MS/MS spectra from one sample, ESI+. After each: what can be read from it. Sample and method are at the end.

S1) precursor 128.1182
58.066(56) [C3H8N+ (loss of C3H6N2)]; 59.061(90) [C2H7N2+ (loss of C4H7N)]; 60.045(41); 70.065(318) [C4H8N+ (loss of C2H6N2)]; 83.061(36); 84.081(26); 85.040(26); 85.076(136) [C4H9N2+ (loss of C2H5N)]; 86.060(60); 86.097(22); 100.087(27); 111.092(1000) [C6H11N2+ (loss of NH3)]; 112.095(31); 128.118(145) [C6H14N3+ (precursor)]
Annotation: The ion is C6H14N3+. Observed at 6.6 min.
Possible structures for C6H13N3 [M+H]+ (probability): 2-(2-methyl-4,5-dihydroimidazol-1-yl)ethanamine, CC1=NCCN1CCN: 10%; other: 90%

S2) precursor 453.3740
57.071(115) [C4H9+]; 67.055(101) [C5H7+]; 69.070(185) [C5H9+]; 81.070(742) [C6H9+]; 83.086(171) [C6H11+]; 93.070(92) [C7H9+]; 95.086(1000) [C7H11+]; 97.101(157) [C7H13+]; 107.086(142) [C8H11+]; 109.101(552) [C8H13+]; 119.085(113) [C9H11+]; 121.101(169); 123.117(524) [C9H15+]; 133.101(97); 135.117(151) [C10H15+]; 137.133(955) [C10H17+]; 147.117(126) [C11H15+]; 149.133(188) [C11H17+]; 161.133(86) [C12H17+]; 173.133(133) [C13H17+]; 175.148(183) [C13H19+]; 179.179(145) [C13H23+]; 187.149(144) [C14H19+]; 189.164(114) [C14H21+]; 191.180(94) [C14H23+]; 201.164(195) [C15H21+]; 203.180(310) [C15H23+]; 213.164(215) [C16H21+]; 215.180(252) [C16H23+]; 241.195(111) [C18H25+]; 243.211(298) [C18H27+]; 255.211(132) [C19H27+]; 269.227(92) [C20H29+]; 393.352(583) [C29H45+ (loss of C2H4O2)]; 447.348(85); 453.374(252) [C31H49O2+ (precursor)]
Annotation: The ion is C31H49O2+. Observed at 6.4 min.

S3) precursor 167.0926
59.061(20); 83.061(45) [C4H7N2+ (loss of C3H4N2O)]; 84.946(29); 102.956(37); 107.086(26); 109.076(31); 116.972(28); 123.075(23); 124.087(257) [C6H10N3+ (loss of HNCO)]; 125.082(1000) [C5H9N4+ (loss of C2H2O)]; 125.972(58); 126.086(20); 150.103(40); 167.092(110) [C7H11N4O+ (precursor)]
Annotation: Likely formula C7H10N4O ([M+H]+, ion C7H11N4O+). Class: Organonitrogen compounds. Observed at 6.6 min.
Possible structures for C7H10N4O [M+H]+ (probability): CC(=O)Nc1nc(C)nc(C)n1 (in silico): 6%; CC(=O)Nc1nnc(C)c(C)n1 (in silico): 5%; N-[6-(methylamino)pyrimidin-4-yl]acetamide, CNc1cc(NC(C)=O)ncn1: 4%; other: 85%

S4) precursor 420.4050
57.070(203) [C4H9+]; 69.070(21); 71.086(193) [C5H11+]; 73.065(20); 83.086(30); 85.101(153) [C6H13+]; 89.060(1000); 97.101(34); 107.070(63) [C4H11O3+]; 111.117(20); 121.101(21); 133.086(244); 151.097(579) [C6H15O4+]; 173.133(40); 217.159(128); 403.379(90) [C24H51O4+ (loss of NH3)]
Annotation: Likely formula C24H50O4 ([M+NH4]+, ion C24H54NO4+). Class: Organooxygen compounds. Observed at 6.3 min.
Possible structures for C24H50O4 [M+NH4]+ (probability): 2-[2-(2-octadecoxyethoxy)ethoxy]ethanol, CCCCCCCCCCCCCCCCCCOCCOCCOCCO: 46%; CC(C)CCCCCCCCCCCCCCCOCCOCCOCCO (in silico): 6%; other: 48%

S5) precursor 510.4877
56.050(23); 57.034(35); 57.070(47) [C4H9+]; 67.055(21); 71.086(50) [C5H11+]; 73.029(64) [C3H5O2+]; 81.070(43) [C6H9+]; 82.065(67) [C5H8N+]; 83.086(21); 85.101(31); 89.060(93); 95.086(33); 133.086(54); 135.117(22); 142.939(41); 224.238(44) [C15H30N+]; 236.237(515) [C16H30N+]; 237.240(32); 252.268(103) [C17H34N+]; 254.247(62) [C16H32NO+]; 264.269(1000) [C18H34N+]; 265.272(63); 282.279(119) [C18H36NO+]; 283.176(43); 492.478(66) [C32H62NO2+ (loss of H2O)]
Annotation: Cer 32:1;O2, C32H63NO3, [M+H]+; ceramide by its class-specific fragments. Observed at 7.0 min.

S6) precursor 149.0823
66.034(41) [C4H4N+ (loss of C3H5N3)]; 67.030(1000) [C3H3N2+ (loss of C4H6N2)]; 68.033(23); 91.054(42); 105.070(230); 106.074(38); 107.061(83) [C6H7N2+ (loss of CH2N2)]; 108.057(33); 108.068(124) [C6H8N2+•]; 109.076(58) [C6H9N2+ (loss of CN2)]; 122.071(44) [C6H8N3+ (loss of HCN)]; 123.964(27); 124.968(26); 149.083(102) [C7H9N4+ (precursor)]
Annotation: The ion is C7H9N4+. Observed at 6.5 min.

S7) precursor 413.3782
57.070(166) [C4H9+]; 69.070(250) [C5H9+]; 71.086(194) [C5H11+]; 81.070(321) [C6H9+]; 83.086(159) [C6H11+]; 85.101(124) [C6H13+]; 93.070(125) [C7H9+]; 95.086(318) [C7H11+]; 97.101(148) [C7H13+]; 105.070(190) [C8H9+]; 107.086(197) [C8H11+]; 109.101(257) [C8H13+]; 111.117(131) [C8H15+]; 119.086(143) [C9H11+]; 121.101(186); 123.117(134) [C9H15+]; 131.086(96) [C10H11+]; 133.101(229); 135.117(163) [C10H15+]; 137.133(94) [C10H17+]; 145.101(227) [C11H13+]; 147.117(242) [C11H15+]; 149.133(145) [C11H17+]; 159.117(705) [C12H15+]; 161.133(424) [C12H17+]; 173.133(285) [C13H17+]; 175.149(123) [C13H19+]; 177.128(243) [C12H17O+]; 187.149(179) [C14H19+]; 199.148(219) [C15H19+]; 201.164(147) [C15H21+]; 213.164(258) [C16H21+]; 241.195(136) [C18H25+]; 255.211(232) [C19H27+]; 395.368(1000) [C29H47+ (loss of H2O)]; 413.378(634) [C29H49O+ (precursor)]
Annotation: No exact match. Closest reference: 7alpha-Hydroxycholesterol, CC(C)CCCC(C)C1CCC2C3C(O)C=C4CC(O)CCC4(C)C3CCC12C ([M+H-H2O]+ 385.3465), shifted by +28.0313 (+C2H4). (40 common, 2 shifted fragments) That gives C29H49O+. Observed at 6.3 min.

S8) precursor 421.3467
81.070(27); 95.086(94) [C7H11+]; 107.086(45) [C8H11+]; 109.101(81) [C8H13+]; 119.086(49) [C9H11+]; 121.101(103); 123.117(30); 133.101(55); 135.117(33); 145.101(21); 147.117(34); 149.096(27); 157.101(24); 159.117(79) [C12H15+]; 161.096(35); 161.133(30); 171.117(29); 173.133(310) [C13H17+]; 174.140(32); 175.113(26); 175.148(156) [C13H19+]; 177.164(24); 187.148(20); 189.164(27); 191.180(88) [C14H23+]; 199.148(66) [C15H19+]; 203.180(27); 215.180(26); 217.159(1000) [C15H21O+]; 217.195(39); 218.162(44); 231.175(40); 243.174(27); 325.253(24); 403.337(37); 421.347(185) [C30H45O+ (precursor)]
Annotation: The ion is C30H45O+. Observed at 6.4 min.

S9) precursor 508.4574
57.070(200) [C4H9+]; 69.070(28); 71.086(237) [C5H11+]; 73.065(42) [C4H9O+]; 83.086(33); 85.101(177) [C6H13+]; 89.060(1000); 97.101(57) [C7H13+]; 99.117(29); 107.070(23); 111.117(35); 133.086(504); 151.097(36); 177.112(92); 195.123(29); 239.149(167) [C10H23O6+]; 341.342(20); 447.348(21); 491.431(128) [C28H59O6+ (loss of NH3)]
Annotation: Likely formula C28H58O6 ([M+NH4]+, ion C28H62NO6+). Class: Organooxygen compounds. Observed at 6.2 min.
Possible structures for C28H58O6 [M+NH4]+ (probability): 2-[2-[2-[2-(2-octadecoxyethoxy)ethoxy]ethoxy]ethoxy]ethanol, CCCCCCCCCCCCCCCCCCOCCOCCOCCOCCOCCO: 49%; other: 51%

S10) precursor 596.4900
81.070(74) [C6H9+]; 93.070(58) [C7H9+]; 95.086(69) [C7H11+]; 101.060(81) [C5H9O2+]; 107.086(83) [C8H11+]; 109.065(50) [C7H9O+]; 109.101(103) [C8H13+]; 111.081(72) [C7H11O+]; 119.086(58) [C9H11+]; 121.101(69); 123.081(49) [C8H11O+]; 125.060(71) [C7H9O2+]; 125.096(223) [C8H13O+]; 133.101(152); 135.081(75) [C9H11O+]; 139.075(104) [C8H11O2+]; 139.112(133) [C9H15O+]; 145.101(110) [C11H13+]; 149.096(228) [C10H13O+]; 151.076(138) [C9H11O2+]; 151.112(266) [C10H15O+]; 153.091(245) [C9H13O2+]; 159.117(48) [C12H15+]; 165.091(127) [C10H13O2+]; 167.107(536) [C10H15O2+]; 169.086(167) [C9H13O3+]; 177.091(129) [C11H13O2+]; 183.102(351) [C10H15O3+]; 195.102(1000) [C11H15O3+]; 213.113(166) [C11H17O4+]; 241.159(60) [C17H21O+]; 259.169(146) [C17H23O2+]; 277.180(336) [C17H25O3+]; 295.190(264) [C17H27O4+]; 411.363(134); 447.348(50)
Annotation: Likely formula C35H62O6 ([M+NH4]+, ion C35H66NO6+). Observed at 6.5 min.

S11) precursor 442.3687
57.070(46) [C4H9+]; 59.050(38) [C3H7O+]; 69.070(100) [C5H9+]; 71.086(113) [C5H11+]; 81.070(165) [C6H9+]; 83.086(54) [C6H11+]; 87.044(286) [C4H7O2+]; 88.047(63); 95.086(221) [C7H11+]; 97.101(51) [C7H13+]; 105.070(37) [C8H9+]; 109.101(119) [C8H13+]; 111.117(39) [C8H15+]; 112.030(28); 121.101(46); 135.117(49) [C10H15+]; 137.833(26); 145.101(54) [C11H13+]; 147.117(49) [C11H15+]; 149.133(30) [C11H17+]; 157.101(523) [C12H13+]; 159.117(65) [C12H15+]; 164.107(72) [C10H14NO+]; 171.117(53) [C13H15+]; 179.178(28); 183.117(53) [C14H15+]; 197.131(31); 201.165(37) [C15H21+]; 211.149(31) [C16H19+]; 253.196(35) [C19H25+]; 365.321(422) [C27H41+ (loss of C2H7NO2)]; 382.346(178) [C27H44N+ (loss of C2H4O2)]; 383.330(200) [C27H43O+ (loss of C2H5NO)]; 400.360(59) [C27H46NO+ (loss of C2H2O)]; 424.358(373) [C29H46NO+ (loss of H2O)]; 442.368(1000) [C29H48NO2+ (precursor)]
Annotation: The ion is C29H48NO2+. Observed at 7.0 min.

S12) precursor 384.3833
57.070(19) [C4H9+]; 59.049(5); 69.070(8) [C5H9+]; 71.086(9) [C5H11+]; 81.070(8) [C6H9+]; 83.086(8) [C6H11+]; 87.044(181) [C4H7O2+]; 88.047(5); 95.085(6); 97.065(7); 97.101(7) [C7H13+]; 114.091(16) [C6H12NO+]; 132.102(9) [C6H14NO2+]; 298.346(178) [C20H44N+ (loss of C4H6O2)]; 299.350(7); 338.341(9) [C22H44NO+ (loss of C2H6O)]; 384.383(1000) [C24H50NO2+ (precursor)]
Annotation: The ion is C24H50NO2+. Observed at 7.0 min.

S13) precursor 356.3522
55.055(107) [C4H7+]; 57.070(267) [C4H9+]; 58.066(109) [C3H8N+]; 67.055(27) [C5H7+]; 69.070(286) [C5H9+]; 71.049(18) [C4H7O+]; 71.086(189) [C5H11+]; 72.045(19) [C3H6NO+]; 73.029(72) [C3H5O2+]; 81.070(143) [C6H9+]; 83.086(327) [C6H11+]; 85.101(136) [C6H13+]; 95.086(100) [C7H11+]; 97.064(32) [C6H9O+]; 97.101(337) [C7H13+]; 100.076(32) [C5H10NO+]; 104.071(112) [C4H10NO2+]; 107.085(71) [C8H11+]; 109.101(109) [C8H13+]; 111.080(75) [C7H11O+]; 111.117(144) [C8H15+]; 114.092(33) [C6H12NO+]; 121.101(80); 125.096(32) [C8H13O+]; 125.132(43) [C9H17+]; 128.108(33) [C7H14NO+]; 135.117(43) [C10H15+]; 139.113(24); 149.133(34) [C11H17+]; 163.149(20) [C12H19+]; 314.333(26); 321.315(24) [C22H41O+ (loss of H2O + NH3)]; 338.342(111) [C22H44NO+ (loss of H2O)]; 356.353(1000) [C22H46NO2+ (precursor)]
Annotation: The ion is C22H46NO2+. Observed at 6.2 min.

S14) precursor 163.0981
54.034(418) [C3H4N+]; 68.050(28); 79.029(23); 80.037(71); 81.045(413) [C4H5N2+ (loss of C4H6N2)]; 82.053(313); 95.060(87) [C5H7N2+ (loss of C3H4N2)]; 97.076(80) [C5H9N2+ (loss of C3H2N2)]; 98.071(46) [C4H8N3+ (loss of C4H3N)]; 120.056(52) [C6H6N3+ (loss of C2H5N)]; 121.064(137) [C6H7N3+•]; 121.076(46) [C7H9N2+ (loss of CH2N2)]; 122.072(1000) [C6H8N3+ (loss of C2H3N)]; 123.080(260) [C6H9N3+•]; 136.087(331) [C7H10N3+ (loss of HCN)]; 140.082(149); 163.098(819) [C8H11N4+ (precursor)]
Annotation: The ion is C8H11N4+. Observed at 6.4 min.

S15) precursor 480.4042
69.034(41) [C4H5O+]; 69.070(41) [C5H9+]; 71.086(21); 81.070(103) [C6H9+]; 91.054(23); 93.070(107) [C7H9+]; 95.086(29); 97.029(98) [C5H5O2+]; 105.070(75) [C8H9+]; 107.086(178) [C8H11+]; 109.101(31); 111.044(1000) [C6H7O2+]; 119.086(25); 121.065(25); 121.101(39); 123.117(27); 133.101(431); 135.117(56) [C10H15+]; 143.086(64) [C11H11+]; 151.112(61) [C10H15O+]; 161.096(596) [C11H13O+]; 162.100(26); 179.107(523) [C11H15O2+]; 198.186(37); 308.295(22); 447.349(40)
Annotation: Likely formula C29H50O4 ([M+NH4]+, ion C29H54NO4+). Observed at 6.4 min.

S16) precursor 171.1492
55.055(85) [C4H7+]; 59.061(17); 72.045(501) [C3H6NO+ (loss of C6H13N)]; 83.086(169) [C6H11+ (loss of C3H8N2O)]; 89.071(824) [C3H9N2O+ (loss of C6H10)]; 97.101(27); 130.159(25); 171.149(1000) [C9H19N2O+ (precursor)]
Annotation: Likely formula C9H18N2O ([M+H]+, ion C9H19N2O+). Observed at 6.6 min.
Possible structures for C9H18N2O [M+H]+ (probability): 3-Cyclohexyl-1,1-dimethylurea, CN(C)C(=O)NC1CCCCC1: 28%; other: 72%

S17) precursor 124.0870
54.034(84) [C3H4N+ (loss of C3H6N2)]; 56.050(87) [C3H6N+ (loss of C3H4N2)]; 68.050(27) [C4H6N+ (loss of C2H4N2)]; 80.050(14); 81.045(536) [C4H5N2+ (loss of C2H5N)]; 82.053(458); 83.061(384) [C4H7N2+ (loss of C2H3N)]; 95.060(45) [C5H7N2+ (loss of CH3N)]; 96.068(66); 97.076(27) [C5H9N2+ (loss of HCN)]; 107.060(38) [C6H7N2+ (loss of NH3)]; 124.087(1000) [C6H10N3+ (precursor)]
Annotation: The ion is C6H10N3+. Observed at 6.4 min.

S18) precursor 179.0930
58.066(75) [C3H8N+]; 68.050(53) [C4H6N+]; 91.054(54); 95.061(255) [C5H7N2+ (loss of C3H4N2O)]; 96.056(57) [C4H6N3+ (loss of C4H5NO)]; 110.071(47) [C5H8N3+ (loss of C3H3NO)]; 119.049(206); 120.056(64) [C6H6N3+ (loss of C2H5NO)]; 133.101(29); 136.087(31); 137.082(1000) [C6H9N4+ (loss of C2H2O)]; 138.067(29); 138.103(29); 161.082(36); 179.093(158) [C8H11N4O+ (precursor)]
Annotation: The ion is C8H11N4O+. Observed at 6.5 min.

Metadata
Organism: Homo sapiens
MS platform: Q Exactive
Method: C18 positive ESI, Q Exactive
Clinical group: healthy
Material: oral cavity
Extract: ethanol-water (9:1)
Data set: Amerindians UrbanizationGradient
